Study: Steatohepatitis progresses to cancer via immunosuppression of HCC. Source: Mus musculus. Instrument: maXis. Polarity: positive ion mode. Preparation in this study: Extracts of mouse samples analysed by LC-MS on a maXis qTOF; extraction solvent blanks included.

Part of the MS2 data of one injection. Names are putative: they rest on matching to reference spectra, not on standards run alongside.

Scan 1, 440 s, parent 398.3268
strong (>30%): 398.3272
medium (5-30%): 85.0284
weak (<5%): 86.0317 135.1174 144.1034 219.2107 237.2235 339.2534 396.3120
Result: [M+H]+ of CAR 16:1, C23H43NO4 (rule-based lipid annotation).
Assigned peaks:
  398.3272: precursor
  339.2534: C20H35O4+ (C3H9N lost)
  219.2107: C16H27+
  135.1174: C10H15+
  85.0284: C4H5O2+

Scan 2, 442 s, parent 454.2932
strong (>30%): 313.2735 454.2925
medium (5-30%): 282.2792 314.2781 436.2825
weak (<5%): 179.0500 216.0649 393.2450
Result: Level 3: LPE 16:0 | C21H44NO7P | [M+H]+.
Assigned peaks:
  454.2925: precursor
  436.2825: C21H43NO6P+ (H2O lost)
  313.2735: C19H37O3+
  282.2792: C18H36NO+

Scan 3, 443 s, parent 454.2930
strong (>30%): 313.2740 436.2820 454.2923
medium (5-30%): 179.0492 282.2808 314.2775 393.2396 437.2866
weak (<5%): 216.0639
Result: Level 3: LPE 16:0 | C21H44NO7P | [M+H]+.
Assigned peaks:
  454.2923: precursor
  436.2820: C21H43NO6P+ (H2O lost)
  393.2396: C19H38O6P+ (C2H7NO lost)
  313.2740: C19H37O3+
  282.2808: C18H36NO+

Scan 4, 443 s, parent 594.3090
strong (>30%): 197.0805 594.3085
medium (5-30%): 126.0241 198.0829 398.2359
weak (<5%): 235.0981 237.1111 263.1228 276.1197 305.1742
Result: No confident match or formula.

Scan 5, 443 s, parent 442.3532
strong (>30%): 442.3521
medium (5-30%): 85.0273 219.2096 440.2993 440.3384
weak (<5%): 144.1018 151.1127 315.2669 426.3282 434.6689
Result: [M+H]+ of CAR 18:1;O, C25H47NO5 (rule-based lipid annotation).
Assigned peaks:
  442.3521: precursor
  315.2669: C22H35O+
  219.2096: C16H27+
  151.1127: C10H15O+
  144.1018: C7H14NO2+

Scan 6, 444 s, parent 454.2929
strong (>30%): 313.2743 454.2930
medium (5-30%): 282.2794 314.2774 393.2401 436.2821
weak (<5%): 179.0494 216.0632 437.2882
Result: Level 3: LPE 16:0 | C21H44NO7P | [M+H]+.
Assigned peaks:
  436.2821: C21H43NO6P+ (H2O lost)
  393.2401: C19H38O6P+ (C2H7NO lost)
  313.2743: C19H37O3+
  282.2794: C18H36NO+
  216.0632: C5H15NO6P+

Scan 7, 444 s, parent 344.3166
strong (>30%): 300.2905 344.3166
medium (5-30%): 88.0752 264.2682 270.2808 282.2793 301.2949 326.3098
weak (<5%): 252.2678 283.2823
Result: Likely formula C20H41NO3 ([M+H]+, ion C20H42NO3+). Estimated probability 0.71.
Assigned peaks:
  344.3166: precursor
  300.2905: C18H38NO2+ (C2H4O lost)
  282.2793: C18H36NO+ (C2H6O2 lost)
  270.2808: C17H36NO+ (C3H6O2 lost)
  264.2682: C18H34N+ (C2H8O3 lost)
  252.2678: C17H34N+ (C3H8O3 lost)
  88.0752: C4H10NO+
Possible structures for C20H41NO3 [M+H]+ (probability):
  4-(hydroxymethyl)-2-methyl-6-tetradecyl-1,3-oxazinan-5-ol, CCCCCCCCCCCCCCC1OC(C)NC(CO)C1O, p=0.10
  not listed, p=0.90

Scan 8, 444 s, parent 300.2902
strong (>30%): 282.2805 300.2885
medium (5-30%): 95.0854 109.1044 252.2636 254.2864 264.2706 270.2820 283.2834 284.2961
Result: Ion formula C18H38NO2+; adduct and structure open. Estimated probability 1.00.
Assigned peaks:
  300.2885: precursor
  282.2805: C18H36NO+ (H2O lost)
  264.2706: C18H34N+ (2 H2O lost)
  95.0854: C7H11+

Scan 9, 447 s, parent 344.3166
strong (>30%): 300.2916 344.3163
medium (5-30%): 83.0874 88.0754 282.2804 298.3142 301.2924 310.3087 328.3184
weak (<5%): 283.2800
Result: Ion formula C20H42NO3+; adduct and structure open. Estimated probability 0.99.
Assigned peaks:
  344.3163: precursor
  300.2916: C18H38NO2+ (C2H4O lost)
  282.2804: C18H36NO+ (C2H6O2 lost)
  88.0754: C4H10NO+

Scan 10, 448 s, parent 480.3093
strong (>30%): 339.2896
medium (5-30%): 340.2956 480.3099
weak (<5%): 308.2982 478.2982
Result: LPE 18:1, C23H46NO7P, [M+H]+; lysophosphatidylethanolamine by its class-specific fragments. The chain is known only by its carbons and double bonds.
Assigned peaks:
  480.3099: precursor
  339.2896: C21H39O3+

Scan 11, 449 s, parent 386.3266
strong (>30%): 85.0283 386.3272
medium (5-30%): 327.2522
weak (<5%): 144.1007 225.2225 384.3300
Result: CAR 15:0, C22H43NO4, [M+H]+; acylcarnitine by its class-specific fragments.
Assigned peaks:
  386.3272: precursor
  327.2522: C19H35O4+ (C3H9N lost)
  225.2225: C15H29O+
  85.0283: C4H5O2+

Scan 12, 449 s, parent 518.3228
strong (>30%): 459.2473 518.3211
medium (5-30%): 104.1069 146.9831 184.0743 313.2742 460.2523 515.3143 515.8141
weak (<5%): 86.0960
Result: C24H50NO7P, [M+Na]+: LPC 16:0 or an isomer (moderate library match). The spectrum gives chain length, not branching or attachment site.
Assigned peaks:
  518.3211: precursor
  459.2473: C21H41NaO7P+ (C3H9N lost)
  313.2742: C19H37O3+
  104.1069: C5H14NO+
  86.0960: C5H12N+

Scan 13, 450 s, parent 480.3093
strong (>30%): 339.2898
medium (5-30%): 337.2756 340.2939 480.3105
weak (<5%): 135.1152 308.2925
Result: [M+H]+ of LPE 18:1, C23H46NO7P (rule-based lipid annotation).
Assigned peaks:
  480.3105: precursor
  339.2898: C21H39O3+
  337.2756: C21H37O3+

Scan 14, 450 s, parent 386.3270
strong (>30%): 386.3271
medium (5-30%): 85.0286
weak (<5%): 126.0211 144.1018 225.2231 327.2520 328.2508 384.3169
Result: Lipid: CAR 15:0 (C22H43NO4, [M+H]+).
Assigned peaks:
  386.3271: precursor
  327.2520: C19H35O4+ (C3H9N lost)
  225.2231: C15H29O+
  144.1018: C7H14NO2+
  85.0286: C4H5O2+

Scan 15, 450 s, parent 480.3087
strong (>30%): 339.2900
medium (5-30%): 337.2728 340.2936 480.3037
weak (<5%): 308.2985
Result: Lipid: LPE 18:1 (C23H46NO7P, [M+H]+).
Assigned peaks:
  480.3037: precursor
  339.2900: C21H39O3+
  337.2728: C21H37O3+

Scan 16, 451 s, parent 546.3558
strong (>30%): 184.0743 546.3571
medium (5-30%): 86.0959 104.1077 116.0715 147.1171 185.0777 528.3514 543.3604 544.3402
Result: [M+H]+ of LPC 20:3, C28H52NO7P (rule-based lipid annotation).
Assigned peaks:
  546.3571: precursor
  184.0743: C5H15NO4P+
  147.1171: C11H15+
  116.0715: C5H10NO2+
  104.1077: C5H14NO+
  86.0959: C5H12N+

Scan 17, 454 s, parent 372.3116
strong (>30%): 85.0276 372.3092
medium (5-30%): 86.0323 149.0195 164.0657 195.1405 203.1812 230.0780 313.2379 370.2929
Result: Ion formula C21H42NO4+; adduct and structure open. Estimated probability 0.99.
Assigned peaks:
  372.3092: precursor
  313.2379: C18H33O4+ (C3H9N lost)
  85.0276: C4H5O2+

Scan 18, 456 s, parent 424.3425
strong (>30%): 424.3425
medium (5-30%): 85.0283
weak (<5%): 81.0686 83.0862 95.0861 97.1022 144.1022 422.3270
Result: Ion formula C25H46NO4+; adduct and structure open. Likely class: Fatty Acyls. Estimated probability 1.00.
Assigned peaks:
  424.3425: precursor
  144.1022: C7H14NO2+
  97.1022: C7H13+
  95.0861: C7H11+
  85.0283: C4H5O2+
  83.0862: C6H11+

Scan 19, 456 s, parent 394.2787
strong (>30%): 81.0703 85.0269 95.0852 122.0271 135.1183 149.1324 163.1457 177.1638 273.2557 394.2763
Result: Likely formula C23H39NO2S ([M+H]+, ion C23H40NO2S+). Estimated probability 0.95.
Assigned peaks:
  394.2763: precursor
  177.1638: C13H21+
  149.1324: C11H17+
  122.0271: C3H8NO2S+
  95.0852: C7H11+
  81.0703: C6H9+
Possible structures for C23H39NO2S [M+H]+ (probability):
  S-geranylgeranyl-cysteine, CC(C)=CCCC(C)=CCCC(C)=CCCC(C)=CCSCC(N)C(=O)O, p=0.46
  CC(C)=CCCC(C)=CCCC(C)=CCCC(C)=CCNC(CS)C(=O)O, p=0.05
  CC(C)=CCCC(C)=CCC(C=C(C)CCC=C(C)C)SCC(N)C(=O)O, p=0.05
  CC(C)=CCCC(C)=CCCC(C)=CCCC(C)=CCOC(=O)C(N)CS, p=0.03
  not listed, p=0.41

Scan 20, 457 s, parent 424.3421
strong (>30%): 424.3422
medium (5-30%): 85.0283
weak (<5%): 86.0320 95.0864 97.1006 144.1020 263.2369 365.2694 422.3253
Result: CAR 18:2, C25H45NO4, [M+H]+; acylcarnitine by its class-specific fragments.
Assigned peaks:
  424.3422: precursor
  365.2694: C22H37O4+ (C3H9N lost)
  263.2369: C18H31O+
  144.1020: C7H14NO2+
  97.1006: C7H13+
  95.0864: C7H11+
  85.0283: C4H5O2+

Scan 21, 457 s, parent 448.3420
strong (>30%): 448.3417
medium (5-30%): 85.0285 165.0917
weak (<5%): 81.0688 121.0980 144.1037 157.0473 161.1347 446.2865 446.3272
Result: Ion formula C27H46NO4+; adduct and structure open. Estimated probability 0.97.
Assigned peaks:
  448.3417: precursor
  165.0917: C10H13O2+
  85.0285: C4H5O2+

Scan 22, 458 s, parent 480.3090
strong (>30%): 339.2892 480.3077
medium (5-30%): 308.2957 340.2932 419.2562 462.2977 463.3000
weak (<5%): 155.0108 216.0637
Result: LPE 18:1, C23H46NO7P, [M+H]+; lysophosphatidylethanolamine by its class-specific fragments. Double-bond position and branching are not determined.
Assigned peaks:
  480.3077: precursor
  462.2977: C23H45NO6P+ (H2O lost)
  419.2562: C21H40O6P+ (C2H7NO lost)
  339.2892: C21H39O3+
  308.2957: C20H38NO+
  216.0637: C5H15NO6P+

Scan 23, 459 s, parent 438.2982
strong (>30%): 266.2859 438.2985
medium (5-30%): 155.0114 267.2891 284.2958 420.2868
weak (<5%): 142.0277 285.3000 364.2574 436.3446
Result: Tentative: LPE O-16:1 (C21H44NO6P, [M+H]+).
Assigned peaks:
  438.2985: precursor
  420.2868: C21H43NO5P+ (H2O lost)
  284.2958: C18H38NO+
  266.2859: C18H36N+
  155.0114: C3H8O5P+

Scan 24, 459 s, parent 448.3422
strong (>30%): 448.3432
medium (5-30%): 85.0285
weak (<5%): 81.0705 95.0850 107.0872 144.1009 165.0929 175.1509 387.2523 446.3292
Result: Fragments are those of a acylcarnitine. Mass fits CAR 20:4, C27H45NO4, as [M+H]+.
Assigned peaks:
  448.3432: precursor
  95.0850: C7H11+
  85.0285: C4H5O2+
  81.0705: C6H9+

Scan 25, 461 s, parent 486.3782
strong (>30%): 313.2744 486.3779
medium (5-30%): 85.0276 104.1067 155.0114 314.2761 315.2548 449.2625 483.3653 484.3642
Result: Not annotated.

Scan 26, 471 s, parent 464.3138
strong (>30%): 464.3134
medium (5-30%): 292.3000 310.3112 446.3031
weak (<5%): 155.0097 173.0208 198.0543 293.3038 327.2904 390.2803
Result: Likely formula C23H46NO6P ([M+H]+, ion C23H47NO6P+). Likely class: Glycerophospholipids. Estimated probability 0.95.
Assigned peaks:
  464.3134: precursor
  446.3031: C23H45NO5P+ (H2O lost)
  327.2904: C20H39O3+
  310.3112: C20H40NO+
  292.3000: C20H38N+
  173.0208: C3H10O6P+
  155.0097: C3H8O5P+
Possible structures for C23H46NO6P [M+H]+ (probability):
  CCCCCC=CCC=CCCCCCCCCNCCOP(=O)(O)OCC(O)CO (in silico), p=0.14
  not listed, p=0.86

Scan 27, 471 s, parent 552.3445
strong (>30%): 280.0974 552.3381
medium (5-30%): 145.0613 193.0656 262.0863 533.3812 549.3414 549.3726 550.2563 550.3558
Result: Unassigned.

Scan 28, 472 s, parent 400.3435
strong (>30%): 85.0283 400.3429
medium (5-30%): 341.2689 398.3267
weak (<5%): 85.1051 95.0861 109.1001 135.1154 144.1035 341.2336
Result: Level 3: CAR 16:0 | C23H45NO4 | [M+H]+.
Assigned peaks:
  400.3429: precursor
  341.2689: C20H37O4+ (C3H9N lost)
  95.0861: C7H11+
  85.0283: C4H5O2+

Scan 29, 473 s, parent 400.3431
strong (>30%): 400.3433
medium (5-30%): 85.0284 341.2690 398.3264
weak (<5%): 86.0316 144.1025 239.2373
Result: [M+H]+ of CAR 16:0, C23H45NO4 (rule-based lipid annotation).
Assigned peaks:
  400.3433: precursor
  341.2690: C20H37O4+ (C3H9N lost)
  239.2373: C16H31O+
  144.1025: C7H14NO2+
  85.0284: C4H5O2+

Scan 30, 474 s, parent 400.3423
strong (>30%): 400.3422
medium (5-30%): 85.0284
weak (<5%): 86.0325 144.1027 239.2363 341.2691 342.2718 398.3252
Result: [M+H]+ of CAR 16:0, C23H45NO4 (rule-based lipid annotation).
Assigned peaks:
  400.3422: precursor
  341.2691: C20H37O4+ (C3H9N lost)
  239.2363: C16H31O+
  144.1027: C7H14NO2+
  85.0284: C4H5O2+

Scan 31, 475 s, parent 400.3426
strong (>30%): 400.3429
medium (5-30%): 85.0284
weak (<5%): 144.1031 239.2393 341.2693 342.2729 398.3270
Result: Lipid: CAR 16:0 (C23H45NO4, [M+H]+).
Assigned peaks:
  400.3429: precursor
  341.2693: C20H37O4+ (C3H9N lost)
  144.1031: C7H14NO2+
  85.0284: C4H5O2+

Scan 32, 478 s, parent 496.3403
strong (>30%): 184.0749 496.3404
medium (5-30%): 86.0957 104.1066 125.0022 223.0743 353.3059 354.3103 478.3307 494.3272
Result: LPC 16:0, C24H50NO7P, [M+H]+; lysophosphatidylcholine by its class-specific fragments.
Assigned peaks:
  496.3404: precursor
  478.3307: C24H49NO6P+ (H2O lost)
  353.3059: C22H41O3+
  184.0749: C12H10NO+
  104.1066: C5H14NO+
  86.0957: C5H12N+

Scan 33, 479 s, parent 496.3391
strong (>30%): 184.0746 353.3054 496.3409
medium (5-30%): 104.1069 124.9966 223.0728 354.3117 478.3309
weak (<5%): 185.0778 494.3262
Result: Level 3: LPC 16:0 | C24H50NO7P | [M+H]+.
Assigned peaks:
  496.3409: precursor
  478.3309: C24H49NO6P+ (H2O lost)
  353.3054: C22H41O3+
  223.0728: C8H16O5P+
  104.1069: C5H14NO+

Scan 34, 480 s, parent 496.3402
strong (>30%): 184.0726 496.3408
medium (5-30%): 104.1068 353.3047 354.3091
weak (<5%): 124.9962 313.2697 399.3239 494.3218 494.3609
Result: lysophosphatidylcholine; LPC 16:0; C24H50NO7P; [M+H]+.
Assigned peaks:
  496.3408: precursor
  353.3047: C22H41O3+
  184.0726: C5H15NO4P+
  104.1068: C5H14NO+

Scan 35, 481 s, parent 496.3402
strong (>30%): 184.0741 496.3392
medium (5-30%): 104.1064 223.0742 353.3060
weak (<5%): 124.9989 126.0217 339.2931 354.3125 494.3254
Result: lysophosphatidylcholine; LPC 16:0; C24H50NO7P; [M+H]+.
Assigned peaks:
  496.3392: precursor
  353.3060: C22H41O3+
  184.0741: C5H15NO4P+
  124.9989: C2H6O4P+
  104.1064: C5H14NO+

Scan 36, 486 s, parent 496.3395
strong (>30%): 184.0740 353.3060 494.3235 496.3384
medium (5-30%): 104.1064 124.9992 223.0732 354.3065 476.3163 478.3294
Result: LPC 16:0, C24H50NO7P, [M+H]+; lysophosphatidylcholine by its class-specific fragments.
Assigned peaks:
  496.3384: precursor
  478.3294: C24H49NO6P+ (H2O lost)
  353.3060: C22H41O3+
  223.0732: C8H16O5P+
  184.0740: C5H15NO4P+
  124.9992: C2H6O4P+
  104.1064: C5H14NO+

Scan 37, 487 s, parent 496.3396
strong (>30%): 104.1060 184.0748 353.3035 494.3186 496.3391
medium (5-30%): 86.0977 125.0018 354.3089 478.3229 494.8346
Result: LPC 16:0, C24H50NO7P, [M+H]+; lysophosphatidylcholine by its class-specific fragments.
Assigned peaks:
  496.3391: precursor
  353.3035: C22H41O3+
  184.0748: C12H10NO+
  104.1060: C5H14NO+

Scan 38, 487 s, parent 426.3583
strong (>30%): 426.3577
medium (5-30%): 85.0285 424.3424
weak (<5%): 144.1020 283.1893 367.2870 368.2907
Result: CAR 18:1, C25H47NO4, [M+H]+; acylcarnitine by its class-specific fragments.
Assigned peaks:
  426.3577: precursor
  367.2870: C22H39O4+ (C3H9N lost)
  144.1020: C7H14NO2+
  85.0285: C4H5O2+
